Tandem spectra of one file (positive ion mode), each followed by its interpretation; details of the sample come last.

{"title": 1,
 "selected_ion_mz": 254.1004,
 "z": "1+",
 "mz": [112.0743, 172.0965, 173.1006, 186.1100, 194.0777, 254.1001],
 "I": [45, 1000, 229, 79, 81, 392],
 "label": ["C4H11NNaO+", "C8H14NO3+ (C2H3NaO2 lost)", "", "", "C8H13NNaO3+ (C2H4O2 lost)", "C10H17NNaO5+ precursor"]}
Ion C10H17NNaO5+, likely [M+Na]+ of C10H17NO5; structure open. Likely class: Carboxylic acids and derivatives. Confidence 0.91. Observed at 10.1 min.
Chance of each structure for C10H17NO5 [M+Na]+: 2-[acetyl(2-acetyloxyethyl)amino]ethyl acetate, CC(=O)OCCN(CCOC(C)=O)C(C)=O: 42%; (2-acetamido-3-acetyloxybutyl) acetate, CC(=O)NC(COC(C)=O)C(C)OC(C)=O: 4%; CC(=O)OCC(COC(C)=O)N(C)C(C)=O (in silico): 3%; not listed: 51%

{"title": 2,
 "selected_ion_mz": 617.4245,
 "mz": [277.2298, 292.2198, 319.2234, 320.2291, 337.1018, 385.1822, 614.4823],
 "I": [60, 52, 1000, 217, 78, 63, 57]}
Not annotated. Observed at 6.5 min.

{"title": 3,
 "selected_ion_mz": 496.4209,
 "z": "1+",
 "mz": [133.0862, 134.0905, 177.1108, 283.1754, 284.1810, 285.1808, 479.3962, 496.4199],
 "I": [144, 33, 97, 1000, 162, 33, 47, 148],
 "label": ["", "", "", "C12H27O7+", "", "", "C26H55O7+ (NH3 lost)", "C26H58NO7+ precursor"]}
Ion C26H58NO7+, likely [M+NH4]+ of C26H54O7; structure open. Confidence 0.97. Observed at 7.8 min.
Chance of each structure for C26H54O7 [M+NH4]+: 3,6,9,12,15,18-Hexaoxadotriacontan-1-ol, CCCCCCCCCCCCCCOCCOCCOCCOCCOCCOCCO: 28%; CCCCCCCCCCCCC(C)OCCOCCOCCOCCOCCOCCO (in silico): 5%; not listed: 67%

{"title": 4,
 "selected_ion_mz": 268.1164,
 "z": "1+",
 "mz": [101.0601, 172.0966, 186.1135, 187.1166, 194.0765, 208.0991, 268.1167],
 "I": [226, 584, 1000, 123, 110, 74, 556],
 "label": ["C5H9O2+", "C8H14NO3+ (C3H5NaO2 lost)", "C9H16NO3+ (C2H3NaO2 lost)", "", "", "", "C11H19NNaO5+ precursor"]}
Ion C11H19NNaO5+, likely [M+Na]+ of C11H19NO5; structure open. Likely class: Carboxylic acids and derivatives. Confidence 0.96. Observed at 12.4 min.
Chance of each structure for C11H19NO5 [M+Na]+: CCC(=O)OCCN(CCOC(C)=O)C(C)=O (in silico): 11%; 2-[formyl(2-propanoyloxyethyl)amino]ethyl propanoate, CCC(=O)OCCN(C=O)CCOC(=O)CC: 9%; not listed: 80%

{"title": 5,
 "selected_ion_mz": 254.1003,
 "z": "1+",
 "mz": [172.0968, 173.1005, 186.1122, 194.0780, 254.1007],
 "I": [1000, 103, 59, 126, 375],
 "label": ["C8H14NO3+ (C2H3NaO2 lost)", "", "C9H16NO3+ (CHNaO2 lost)", "C8H13NNaO3+ (C2H4O2 lost)", "C10H17NNaO5+ precursor"]}
Ion C10H17NNaO5+, likely [M+Na]+ of C10H17NO5; structure open. Likely class: Carboxylic acids and derivatives. Confidence 0.91. Observed at 1.0 min.
Chance of each structure for C10H17NO5 [M+Na]+: 2-[acetyl(2-acetyloxyethyl)amino]ethyl acetate, CC(=O)OCCN(CCOC(C)=O)C(C)=O: 42%; (2-acetamido-3-acetyloxybutyl) acetate, CC(=O)NC(COC(C)=O)C(C)OC(C)=O: 4%; CC(=O)OCC(COC(C)=O)N(C)C(C)=O (in silico): 3%; not listed: 51%

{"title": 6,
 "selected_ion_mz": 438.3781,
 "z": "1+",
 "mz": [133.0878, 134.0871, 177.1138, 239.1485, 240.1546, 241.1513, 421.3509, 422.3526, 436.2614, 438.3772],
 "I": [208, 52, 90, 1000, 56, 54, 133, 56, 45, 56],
 "label": ["", "", "", "C10H23O6+", "", "", "C23H49O6+ (NH3 lost)", "", "", "C23H52NO6+ precursor"]}
Ion formula C23H52NO6+; adduct and structure open. Likely class: Organooxygen compounds. Confidence 0.97. Observed at 7.2 min.

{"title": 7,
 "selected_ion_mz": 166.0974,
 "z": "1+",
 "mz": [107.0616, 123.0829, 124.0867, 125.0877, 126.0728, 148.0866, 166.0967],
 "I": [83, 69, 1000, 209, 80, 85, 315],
 "label": ["", "", "C6H10N3+ (C2H2O lost)", "", "", "C8H10N3+ (H2O lost)", "C8H12N3O+ precursor"]}
Ion C8H12N3O+, likely [M+H]+ of C8H11N3O; structure open. Confidence 0.99. Observed at 11.4 min.

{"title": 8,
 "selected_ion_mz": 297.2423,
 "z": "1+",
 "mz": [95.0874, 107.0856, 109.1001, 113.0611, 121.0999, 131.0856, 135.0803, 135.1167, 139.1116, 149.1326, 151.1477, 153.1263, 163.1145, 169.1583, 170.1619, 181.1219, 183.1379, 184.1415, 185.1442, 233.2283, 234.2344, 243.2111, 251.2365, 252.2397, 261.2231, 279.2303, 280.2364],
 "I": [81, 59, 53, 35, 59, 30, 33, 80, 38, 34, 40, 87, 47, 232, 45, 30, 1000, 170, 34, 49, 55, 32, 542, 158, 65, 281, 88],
 "label": ["", "C8H11+", "C8H13+", "", "", "", "", "C10H15+", "", "", "C11H19+", "C10H17O+", "", "C11H21O+", "", "", "C11H19O2+", "", "", "", "", "", "C17H31O+ (CH2O2 lost)", "", "", "C18H31O2+ (H2O lost)", ""]}
Ion formula C18H33O3+; adduct and structure open. Confidence 0.99. Observed at 6.4 min.

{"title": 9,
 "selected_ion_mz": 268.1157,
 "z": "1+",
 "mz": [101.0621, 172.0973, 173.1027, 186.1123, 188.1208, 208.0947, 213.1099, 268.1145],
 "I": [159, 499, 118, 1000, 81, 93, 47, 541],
 "label": ["", "C8H14NO3+ (C3H5NaO2 lost)", "", "C9H16NO3+ (C2H3NaO2 lost)", "", "C9H15NNaO3+ (C2H4O2 lost)", "C9H18NaO4+ (C2HNO lost)", "C11H19NNaO5+ precursor"]}
Ion C11H19NNaO5+, likely [M+Na]+ of C11H19NO5; structure open. Likely class: Carboxylic acids and derivatives. Confidence 0.95. Observed at 11.9 min.
Chance of each structure for C11H19NO5 [M+Na]+: CCC(=O)OCCN(CCOC(C)=O)C(C)=O (in silico): 11%; 2-[formyl(2-propanoyloxyethyl)amino]ethyl propanoate, CCC(=O)OCCN(C=O)CCOC(=O)CC: 9%; not listed: 80%

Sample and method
Source: Cyanobacteria
Instrument: maXis
Study: Cyanobacteria Plate 32 33 34
Accession: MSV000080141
